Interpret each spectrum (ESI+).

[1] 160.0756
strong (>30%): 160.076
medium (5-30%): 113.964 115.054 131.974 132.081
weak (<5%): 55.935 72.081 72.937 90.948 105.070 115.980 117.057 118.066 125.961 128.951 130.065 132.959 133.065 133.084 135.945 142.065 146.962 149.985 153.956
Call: The ion is C10H10NO+. (p = 0.98). Eluted at 1.0 min.
Peak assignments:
- m/z 160.076 precursor
- m/z 142.065 C10H8N+
- m/z 133.065 C9H9O+
- m/z 132.081 C9H10N+
- m/z 130.065 C9H8N+
- m/z 118.066 C8H8N+
- m/z 115.054 C9H7+
- m/z 105.070 C8H9+

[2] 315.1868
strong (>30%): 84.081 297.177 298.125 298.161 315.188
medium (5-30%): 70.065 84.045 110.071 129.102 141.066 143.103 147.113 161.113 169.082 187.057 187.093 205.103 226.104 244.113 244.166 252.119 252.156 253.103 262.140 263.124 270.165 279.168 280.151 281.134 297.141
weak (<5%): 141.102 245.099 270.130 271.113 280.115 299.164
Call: Best formula C19H23FN2O as [M+H]+; not identified further. Eluted at 0.2 min.
Peak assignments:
- m/z 315.188 precursor
- m/z 298.161 C19H21FNO+
- m/z 297.177 C19H22FN2+
- m/z 280.151 C19H19FN+
- m/z 270.165 C18H21FN+
- m/z 270.130 C17H17FNO+
- m/z 252.119 C17H15FN+
- m/z 244.113 C15H15FNO+
- m/z 226.104 C15H13FN+
- m/z 205.103 C13H14FO+
- m/z 187.093 C13H12F+
- m/z 141.102 C7H13N2O+
- m/z 129.102 C6H13N2O+
- m/z 84.081 C5H10N+
- m/z 84.045 C4H6NO+
- m/z 70.065 C4H8N+

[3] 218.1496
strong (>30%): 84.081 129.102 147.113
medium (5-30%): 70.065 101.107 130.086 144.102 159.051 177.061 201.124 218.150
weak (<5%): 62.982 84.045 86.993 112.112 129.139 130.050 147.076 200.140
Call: Level 3: related to the [M+H]+ ion of C4:0 N-Acyl Lysine, CCCC(=O)NCCCCC(N)C(=O)O, with +N -CH (+0.9952 Da). That gives C9H19N3O3 ([M+H]+). Treat the relationship as a lead only. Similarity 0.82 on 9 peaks. Eluted at 0.2 min.
Peak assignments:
- m/z 218.150 precursor
- m/z 201.124 C9H17N2O3+
- m/z 200.140 C9H18N3O2+
- m/z 147.113 C6H15N2O2+
- m/z 130.086 C6H12NO2+
- m/z 129.102 C6H13N2O+
- m/z 101.107 C5H13N2+
- m/z 84.081 C5H10N+

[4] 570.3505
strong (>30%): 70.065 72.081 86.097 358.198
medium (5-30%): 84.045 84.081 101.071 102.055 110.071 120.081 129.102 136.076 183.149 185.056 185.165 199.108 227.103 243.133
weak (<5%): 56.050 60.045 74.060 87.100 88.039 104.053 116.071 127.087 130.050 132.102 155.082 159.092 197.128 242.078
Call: Ion C27H48N5O8+, likely [M+H]+ of C27H47N5O8; structure open. Likely class: Polypeptides. (p = 0.96). Eluted at 3.1 min.
Peak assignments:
- m/z 358.198 C16H28N3O6+
- m/z 243.133 C11H19N2O4+
- m/z 227.103 C10H15N2O4+
- m/z 199.108 C9H15N2O3+
- m/z 197.128 C10H17N2O2+
- m/z 185.165 C10H21N2O+
- m/z 185.056 C7H9N2O4+
- m/z 183.149 C10H19N2O+
- m/z 136.076 C8H10NO+
- m/z 129.102 C6H13N2O+
- m/z 120.081 C8H10N+
- m/z 110.071 C5H8N3+
- m/z 102.055 C4H8NO2+
- m/z 101.071 C4H9N2O+
- m/z 86.097 C5H12N+
- m/z 84.081 C5H10N+
- m/z 84.045 C4H6NO+
- m/z 74.060 C3H8NO+
- m/z 72.081 C4H10N+
- m/z 70.065 C4H8N+
- m/z 60.045 C2H6NO+
- m/z 56.050 C3H6N+

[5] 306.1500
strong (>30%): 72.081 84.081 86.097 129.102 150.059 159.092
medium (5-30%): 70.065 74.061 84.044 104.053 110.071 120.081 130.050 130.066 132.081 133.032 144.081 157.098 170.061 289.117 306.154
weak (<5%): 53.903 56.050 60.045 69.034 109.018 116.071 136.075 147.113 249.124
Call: Ion C12H24N3O4S+, likely [M+H]+ of C12H23N3O4S; structure open. Likely class: Carboxylic acids and derivatives. (p = 0.95). Eluted at 0.8 min.
Peak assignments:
- m/z 159.092 C10H11N2+
- m/z 157.098 C7H13N2O2+
- m/z 150.059 C5H12NO2S+
- m/z 144.081 C10H10N+
- m/z 133.032 C5H9O2S+
- m/z 132.081 C9H10N+
- m/z 130.066 C9H8N+
- m/z 130.050 C5H8NO3+
- m/z 129.102 C6H13N2O+
- m/z 120.081 C8H10N+
- m/z 110.071 C5H8N3+
- m/z 104.053 C4H10NS+
- m/z 86.097 C5H12N+
- m/z 84.081 C5H10N+
- m/z 84.044 C4H6NO+
- m/z 74.061 C3H8NO+
- m/z 72.081 C4H10N+
- m/z 70.065 C4H8N+
- m/z 56.050 C3H6N+
Possible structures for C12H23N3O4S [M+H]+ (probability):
- Val-Gly-Met, CSCCC(NC(=O)CNC(=O)C(N)C(C)C)C(=O)O 0.23
- Gly-Val-Met, CSCCC(NC(=O)C(NC(=O)CN)C(C)C)C(=O)O 0.10
- something else 0.67

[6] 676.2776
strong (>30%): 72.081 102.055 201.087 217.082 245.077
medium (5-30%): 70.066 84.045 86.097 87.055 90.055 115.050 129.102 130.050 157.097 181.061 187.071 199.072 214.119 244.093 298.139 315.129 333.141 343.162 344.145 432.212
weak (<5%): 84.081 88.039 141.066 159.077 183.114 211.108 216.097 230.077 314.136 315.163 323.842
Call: Ion C26H42N7O14+, likely [M+H]+ of C26H41N7O14; structure open. Likely class: Polypeptides. (p = 0.99). Eluted at 0.5 min.
Peak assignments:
- m/z 333.141 C12H21N4O7+
- m/z 245.077 C9H13N2O6+
- m/z 244.093 C9H14N3O5+
- m/z 230.077 C8H12N3O5+
- m/z 214.119 C9H16N3O3+
- m/z 211.108 C10H15N2O3+
- m/z 201.087 C8H13N2O4+
- m/z 187.071 C7H11N2O4+
- m/z 183.114 C9H15N2O2+
- m/z 181.061 C8H9N2O3+
- m/z 159.077 C6H11N2O3+
- m/z 157.097 C7H13N2O2+
- m/z 130.050 C5H8NO3+
- m/z 129.102 C6H13N2O+
- m/z 115.050 C4H7N2O2+
- m/z 102.055 C4H8NO2+
- m/z 90.055 C3H8NO2+
- m/z 88.039 C3H6NO2+
- m/z 87.055 C3H7N2O+
- m/z 86.097 C5H12N+
- m/z 84.081 C5H10N+
- m/z 84.045 C4H6NO+
- m/z 72.081 C4H10N+
- m/z 70.066 C4H8N+
Possible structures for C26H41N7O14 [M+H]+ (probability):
- CC(NC(=O)C(CCC(=O)O)NC(=O)CNC(=O)CNC(=O)C(NC(=O)C(CCC(=O)O)NC(=O)C(N)CC(=O)O)C(C)C)C(=O)O (in silico) 0.15
- something else 0.85

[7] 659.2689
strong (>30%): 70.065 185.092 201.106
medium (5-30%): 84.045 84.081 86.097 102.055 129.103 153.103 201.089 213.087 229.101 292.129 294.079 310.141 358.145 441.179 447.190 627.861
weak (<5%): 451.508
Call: Ion C27H43N6O11S+, likely [M+H]+ of C27H42N6O11S; structure open. Likely class: Polypeptides. (p = 0.90). Eluted at 2.0 min.
Peak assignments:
- m/z 310.141 C14H20N3O5+
- m/z 292.129 C14H18N3O4+
- m/z 201.106 C9H17N2OS+
- m/z 201.089 C9H9N6+
- m/z 185.092 C8H13N2O3+
- m/z 153.103 C8H13N2O+
- m/z 129.103 C6H13N2O+
- m/z 102.055 C4H8NO2+
- m/z 86.097 C5H12N+
- m/z 84.081 C5H10N+
- m/z 84.045 C4H6NO+
- m/z 70.065 C4H8N+
Possible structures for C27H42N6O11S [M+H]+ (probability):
- CSCCC(NC(=O)C1CCCN1C(=O)C(CC(=O)O)NC(=O)C1CCCN1)C(=O)NC(CCC(=O)O)C(=O)NC(C)C(=O)O (in silico) 0.05
- CSCCC(NC(=O)C1CCCN1C(=O)C1CCCN1C(=O)C(N)CC(=O)O)C(=O)NC(CCC(=O)O)C(=O)NC(C)C(=O)O (in silico) 0.05
- something else 0.90

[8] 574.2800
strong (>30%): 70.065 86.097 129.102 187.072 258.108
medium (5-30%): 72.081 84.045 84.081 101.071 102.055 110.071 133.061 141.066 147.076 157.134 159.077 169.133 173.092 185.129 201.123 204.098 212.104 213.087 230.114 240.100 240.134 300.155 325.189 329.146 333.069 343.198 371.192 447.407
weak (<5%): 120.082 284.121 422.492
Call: Ion C23H40N7O10+, likely [M+H]+ of C23H39N7O10; structure open. (p = 0.93). Eluted at 0.6 min.
Peak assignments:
- m/z 333.069 C10H13N4O9+
- m/z 300.155 C13H22N3O5+
- m/z 284.121 C7H18N5O7+
- m/z 258.108 C10H16N3O5+
- m/z 240.134 C11H18N3O3+
- m/z 240.100 C11H10N7+
- m/z 230.114 C9H16N3O4+
- m/z 213.087 C9H13N2O4+
- m/z 212.104 C9H14N3O3+
- m/z 204.098 C7H14N3O4+
- m/z 201.123 C9H17N2O3+
- m/z 187.072 C7H11N2O4+
- m/z 185.129 C9H17N2O2+
- m/z 173.092 C7H13N2O3+
- m/z 169.133 C9H17N2O+
- m/z 159.077 C6H11N2O3+
- m/z 157.134 C8H17N2O+
- m/z 147.076 C5H11N2O3+
- m/z 141.066 C6H9N2O2+
- m/z 133.061 C4H9N2O3+
- m/z 129.102 C6H13N2O+
- m/z 120.082 C8H10N+
- m/z 110.071 C5H8N3+
- m/z 102.055 C4H8NO2+
- m/z 101.071 C4H9N2O+
- m/z 86.097 C5H12N+
- m/z 84.081 C5H10N+
- m/z 84.045 C4H6NO+
- m/z 72.081 C4H10N+
- m/z 70.065 C4H8N+

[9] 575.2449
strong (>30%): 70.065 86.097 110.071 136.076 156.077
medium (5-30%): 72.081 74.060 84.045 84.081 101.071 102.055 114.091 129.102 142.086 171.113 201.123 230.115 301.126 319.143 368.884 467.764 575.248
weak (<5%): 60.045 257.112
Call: Ion C26H35N6O9+, likely [M+H]+ of C26H34N6O9; structure open. Likely class: Polypeptides. (p = 0.99). Eluted at 2.0 min.
Peak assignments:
- m/z 575.248 precursor
- m/z 301.126 C10H17N6O5+
- m/z 230.115 C9H16N3O4+
- m/z 201.123 C9H17N2O3+
- m/z 171.113 C8H15N2O2+
- m/z 156.077 C6H10N3O2+
- m/z 142.086 C7H12NO2+
- m/z 136.076 C8H10NO+
- m/z 129.102 C6H13N2O+
- m/z 114.091 C6H12NO+
- m/z 110.071 C5H8N3+
- m/z 102.055 C4H8NO2+
- m/z 101.071 C4H9N2O+
- m/z 86.097 C5H12N+
- m/z 84.081 C5H10N+
- m/z 84.045 C4H6NO+
- m/z 74.060 C3H8NO+
- m/z 72.081 C4H10N+
- m/z 70.065 C4H8N+
- m/z 60.045 C2H6NO+
Possible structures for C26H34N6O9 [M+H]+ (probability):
- CC(=O)NC(C(=O)NC(CC(=O)O)C(=O)NC(Cc1ccc(O)cc1)C(=O)NC(Cc1cnc[nH]1)C(=O)O)C(C)C (in silico) 0.11
- something else 0.89

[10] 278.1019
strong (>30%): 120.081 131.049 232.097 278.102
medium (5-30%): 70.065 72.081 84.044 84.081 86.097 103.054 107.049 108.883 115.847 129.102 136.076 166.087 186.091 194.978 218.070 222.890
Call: The ion is C14H16NO5+. Likely class: Carboxylic acids and derivatives. (p = 0.99). Eluted at 1.3 min.
Peak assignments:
- m/z 278.102 precursor
- m/z 232.097 C13H14NO3+
- m/z 186.091 C12H12NO+
- m/z 166.087 C9H12NO2+
- m/z 136.076 C8H10NO+
- m/z 131.049 C9H7O+
- m/z 120.081 C8H10N+
- m/z 107.049 C7H7O+
- m/z 103.054 C8H7+
- m/z 84.081 C5H10N+
- m/z 84.044 C4H6NO+
- m/z 72.081 C4H10N+
- m/z 70.065 C4H8N+

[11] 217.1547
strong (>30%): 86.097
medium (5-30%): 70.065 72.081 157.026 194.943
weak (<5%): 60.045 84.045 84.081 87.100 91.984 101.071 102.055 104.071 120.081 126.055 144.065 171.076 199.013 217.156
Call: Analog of H-Leu-Ile-OH (CCC(C)C(NC(=O)C(N)CC(C)C)C(=O)O); mass difference -28.0313, -C2H4. Ion C10H21N2O3+, neutral C10H20N2O3. The formula is firmer than the structure. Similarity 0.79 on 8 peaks. Eluted at 1.0 min.
Peak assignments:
- m/z 217.156 precursor
- m/z 120.081 C8H10N+
- m/z 104.071 C4H10NO2+
- m/z 101.071 C4H9N2O+
- m/z 86.097 C5H12N+
- m/z 84.081 C5H10N+
- m/z 72.081 C4H10N+
- m/z 70.065 C4H8N+

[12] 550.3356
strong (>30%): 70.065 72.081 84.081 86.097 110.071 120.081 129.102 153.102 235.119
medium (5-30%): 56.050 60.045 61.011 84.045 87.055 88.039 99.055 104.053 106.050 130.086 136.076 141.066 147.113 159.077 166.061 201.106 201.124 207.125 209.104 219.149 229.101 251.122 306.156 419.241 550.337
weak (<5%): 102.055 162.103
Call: Ion C26H44N7O6+, likely [M+H]+ of C26H43N7O6; structure open. (p = 0.91). Eluted at 3.0 min.
Peak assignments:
- m/z 550.337 precursor
- m/z 419.241 C20H31N6O4+
- m/z 306.156 C14H20N5O3+
- m/z 235.119 C11H15N4O2+
- m/z 229.101 C18H13+
- m/z 219.149 C13H19N2O+
- m/z 209.104 C9H13N4O2+
- m/z 207.125 C10H15N4O+
- m/z 201.124 C9H17N2O3+
- m/z 166.061 C7H8N3O2+
- m/z 162.103 C9H12N3+
- m/z 159.077 C6H11N2O3+
- m/z 153.102 C8H13N2O+
- m/z 147.113 C6H15N2O2+
- m/z 141.066 C6H9N2O2+
- m/z 136.076 C8H10NO+
- m/z 130.086 C6H12NO2+
- m/z 129.102 C6H13N2O+
- m/z 120.081 C8H10N+
- m/z 110.071 C5H8N3+
- m/z 106.050 C3H8NO3+
- m/z 102.055 C4H8NO2+
- m/z 99.055 C4H7N2O+
- m/z 88.039 C3H6NO2+
- m/z 87.055 C3H7N2O+
- m/z 86.097 C5H12N+
- m/z 84.081 C5H10N+
- m/z 84.045 C4H6NO+
- m/z 72.081 C4H10N+
- m/z 70.065 C4H8N+
- m/z 60.045 C2H6NO+
- m/z 56.050 C3H6N+

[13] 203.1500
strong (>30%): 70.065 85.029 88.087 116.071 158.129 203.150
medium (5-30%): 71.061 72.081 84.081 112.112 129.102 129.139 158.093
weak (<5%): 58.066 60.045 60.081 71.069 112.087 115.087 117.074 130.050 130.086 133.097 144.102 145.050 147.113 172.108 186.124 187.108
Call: Ion C8H19N4O2+, likely [M+H]+ of C8H18N4O2; structure open. (p = 0.82). Eluted at 0.2 min.
Peak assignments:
- m/z 203.150 precursor
- m/z 172.108 C7H14N3O2+
- m/z 158.129 C7H16N3O+
- m/z 158.093 C6H12N3O2+
- m/z 147.113 C6H15N2O2+
- m/z 133.097 C5H13N2O2+
- m/z 130.086 C6H12NO2+
- m/z 129.139 C7H17N2+
- m/z 129.102 C6H13N2O+
- m/z 116.071 C5H10NO2+
- m/z 115.087 C5H11N2O+
- m/z 112.112 C7H14N+
- m/z 112.087 C5H10N3+
- m/z 88.087 C3H10N3+
- m/z 85.029 C4H5O2+
- m/z 84.081 C5H10N+
- m/z 72.081 C4H10N+
- m/z 71.061 C3H7N2+
- m/z 70.065 C4H8N+
- m/z 60.081 C3H10N+
Possible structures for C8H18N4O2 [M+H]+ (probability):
- Symmetric dimethylarginine, CN=C(NC)NCCCC(N)C(=O)O 0.23
- something else 0.77

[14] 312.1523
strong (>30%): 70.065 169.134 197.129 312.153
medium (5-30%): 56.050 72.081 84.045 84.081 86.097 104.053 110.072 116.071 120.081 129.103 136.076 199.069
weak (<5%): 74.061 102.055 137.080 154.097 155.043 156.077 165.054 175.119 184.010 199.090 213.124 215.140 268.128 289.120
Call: The ion is C9H22N5O7+. May be an in-source fragment. (p = 0.91). Eluted at 0.8 min.
Peak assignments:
- m/z 312.153 precursor
- m/z 129.103 C6H13N2O+
- m/z 116.071 C5H10NO2+
- m/z 110.072 C5H8N3+
- m/z 102.055 C4H8NO2+
- m/z 86.097 C5H12N+
- m/z 84.081 C5H10N+
- m/z 84.045 C4H6NO+
- m/z 72.081 C4H10N+
- m/z 70.065 C4H8N+
- m/z 56.050 C3H6N+

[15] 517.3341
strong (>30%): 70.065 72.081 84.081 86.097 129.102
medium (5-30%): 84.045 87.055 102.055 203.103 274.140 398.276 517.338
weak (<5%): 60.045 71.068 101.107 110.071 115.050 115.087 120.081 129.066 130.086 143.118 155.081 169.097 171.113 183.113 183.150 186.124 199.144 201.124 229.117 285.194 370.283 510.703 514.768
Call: Ion C23H45N6O7+, likely [M+H]+ of C23H44N6O7; structure open. (p = 0.71). Eluted at 0.6 min.
Peak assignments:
- m/z 517.338 precursor
- m/z 398.276 C19H36N5O4+
- m/z 370.283 C18H36N5O3+
- m/z 274.140 C11H20N3O5+
- m/z 203.103 C8H15N2O4+
- m/z 186.124 C8H16N3O2+
- m/z 130.086 C6H12NO2+
- m/z 129.102 C6H13N2O+
- m/z 120.081 C8H10N+
- m/z 115.050 C4H7N2O2+
- m/z 102.055 C4H8NO2+
- m/z 101.107 C5H13N2+
- m/z 87.055 C3H7N2O+
- m/z 86.097 C5H12N+
- m/z 84.081 C5H10N+
- m/z 84.045 C4H6NO+
- m/z 72.081 C4H10N+
- m/z 70.065 C4H8N+

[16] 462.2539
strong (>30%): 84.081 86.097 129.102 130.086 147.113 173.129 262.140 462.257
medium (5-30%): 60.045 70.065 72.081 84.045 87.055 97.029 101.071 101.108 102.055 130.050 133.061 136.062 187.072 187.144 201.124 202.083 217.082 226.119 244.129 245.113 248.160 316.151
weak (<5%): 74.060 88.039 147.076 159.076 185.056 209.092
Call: Ion C19H36N5O8+, likely [M+H]+ of C19H35N5O8; structure open. Likely class: Polypeptides. (p = 0.99). Eluted at 0.3 min.
Peak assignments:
- m/z 462.257 precursor
- m/z 316.151 C13H22N3O6+
- m/z 262.140 C10H20N3O5+
- m/z 248.160 C10H22N3O4+
- m/z 245.113 C10H17N2O5+
- m/z 244.129 C10H18N3O4+
- m/z 226.119 C10H16N3O3+
- m/z 217.082 C8H13N2O5+
- m/z 209.092 C10H13N2O3+
- m/z 202.083 C7H12N3O4+
- m/z 201.124 C9H17N2O3+
- m/z 187.144 C9H19N2O2+
- m/z 187.072 C7H11N2O4+
- m/z 173.129 C8H17N2O2+
- m/z 159.076 C6H11N2O3+
- m/z 147.113 C6H15N2O2+
- m/z 147.076 C5H11N2O3+
- m/z 136.062 C5H6N5+
- m/z 133.061 C4H9N2O3+
- m/z 130.086 C6H12NO2+
- m/z 130.050 C5H8NO3+
- m/z 129.102 C6H13N2O+
- m/z 102.055 C4H8NO2+
- m/z 101.108 C5H13N2+
- m/z 101.071 C4H9N2O+
- m/z 97.029 C5H5O2+
- m/z 88.039 C3H6NO2+
- m/z 87.055 C3H7N2O+
- m/z 86.097 C5H12N+
- m/z 84.081 C5H10N+
- m/z 84.045 C4H6NO+
- m/z 72.081 C4H10N+
- m/z 70.065 C4H8N+
- m/z 60.045 C2H6NO+
Possible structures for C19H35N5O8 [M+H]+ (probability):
- CC(C)CC(NC(=O)C(N)CO)C(=O)NC(CC(=O)O)C(=O)NC(CCCCN)C(=O)O (in silico) 0.08
- CCC(C)C(NC(=O)C(N)CO)C(=O)NC(CC(=O)O)C(=O)NC(CCCCN)C(=O)O (in silico) 0.05
- something else 0.87

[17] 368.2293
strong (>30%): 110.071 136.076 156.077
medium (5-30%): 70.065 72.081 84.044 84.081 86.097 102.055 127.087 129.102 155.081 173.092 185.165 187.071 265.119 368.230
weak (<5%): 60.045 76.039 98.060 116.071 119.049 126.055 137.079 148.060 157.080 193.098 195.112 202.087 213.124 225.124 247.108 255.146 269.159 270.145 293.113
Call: Ion C17H30N5O4+, likely [M+H]+ of C17H29N5O4; structure open. (p = 0.98). Eluted at 0.4 min.
Peak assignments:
- m/z 368.230 precursor
- m/z 270.145 C12H20N3O4+
- m/z 265.119 C13H17N2O4+
- m/z 213.124 C10H17N2O3+
- m/z 187.071 C7H11N2O4+
- m/z 185.165 C10H21N2O+
- m/z 173.092 C7H13N2O3+
- m/z 156.077 C6H10N3O2+
- m/z 155.081 C7H11N2O2+
- m/z 136.076 C8H10NO+
- m/z 129.102 C6H13N2O+
- m/z 127.087 C6H11N2O+
- m/z 110.071 C5H8N3+
- m/z 102.055 C4H8NO2+
- m/z 86.097 C5H12N+
- m/z 84.081 C5H10N+
- m/z 84.044 C4H6NO+
- m/z 72.081 C4H10N+
- m/z 70.065 C4H8N+

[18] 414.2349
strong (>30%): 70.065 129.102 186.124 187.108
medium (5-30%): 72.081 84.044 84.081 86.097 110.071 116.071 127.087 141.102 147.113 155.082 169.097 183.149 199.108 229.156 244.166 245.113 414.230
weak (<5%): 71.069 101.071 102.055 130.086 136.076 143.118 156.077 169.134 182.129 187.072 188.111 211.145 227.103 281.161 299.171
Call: Ion C18H32N5O6+, likely [M+H]+ of C18H31N5O6; structure open. Likely class: Polypeptides. (p = 0.95). Eluted at 0.4 min.
Peak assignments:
- m/z 414.230 precursor
- m/z 281.161 C13H21N4O3+
- m/z 245.113 C10H17N2O5+
- m/z 244.166 C11H22N3O3+
- m/z 229.156 C11H21N2O3+
- m/z 199.108 C9H15N2O3+
- m/z 187.108 C8H15N2O3+
- m/z 186.124 C8H16N3O2+
- m/z 183.149 C10H19N2O+
- m/z 182.129 C9H16N3O+
- m/z 169.134 C9H17N2O+
- m/z 169.097 C8H13N2O2+
- m/z 155.082 C7H11N2O2+
- m/z 147.113 C6H15N2O2+
- m/z 143.118 C7H15N2O+
- m/z 141.102 C7H13N2O+
- m/z 130.086 C6H12NO2+
- m/z 129.102 C6H13N2O+
- m/z 127.087 C6H11N2O+
- m/z 116.071 C5H10NO2+
- m/z 110.071 C5H8N3+
- m/z 86.097 C5H12N+
- m/z 84.081 C5H10N+
- m/z 84.044 C4H6NO+
- m/z 72.081 C4H10N+
- m/z 70.065 C4H8N+
Possible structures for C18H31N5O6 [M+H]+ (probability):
- CC(=O)NC(C)C(=O)NCC(=O)NC(CCCCN)C(=O)N1CCCC1C(=O)O (in silico) 0.15
- something else 0.85

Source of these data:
Source: Mus musculus
Instrument: Q Exactive
Preparation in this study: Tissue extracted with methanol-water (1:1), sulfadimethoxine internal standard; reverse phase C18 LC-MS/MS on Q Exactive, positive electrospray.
This injection: material: ileum; method: reverse phase C18, positive ESI, Q Exactive; extract: methanol-water (1:1)
Project: ABX 3D Mouse Plates 1-16
Accession: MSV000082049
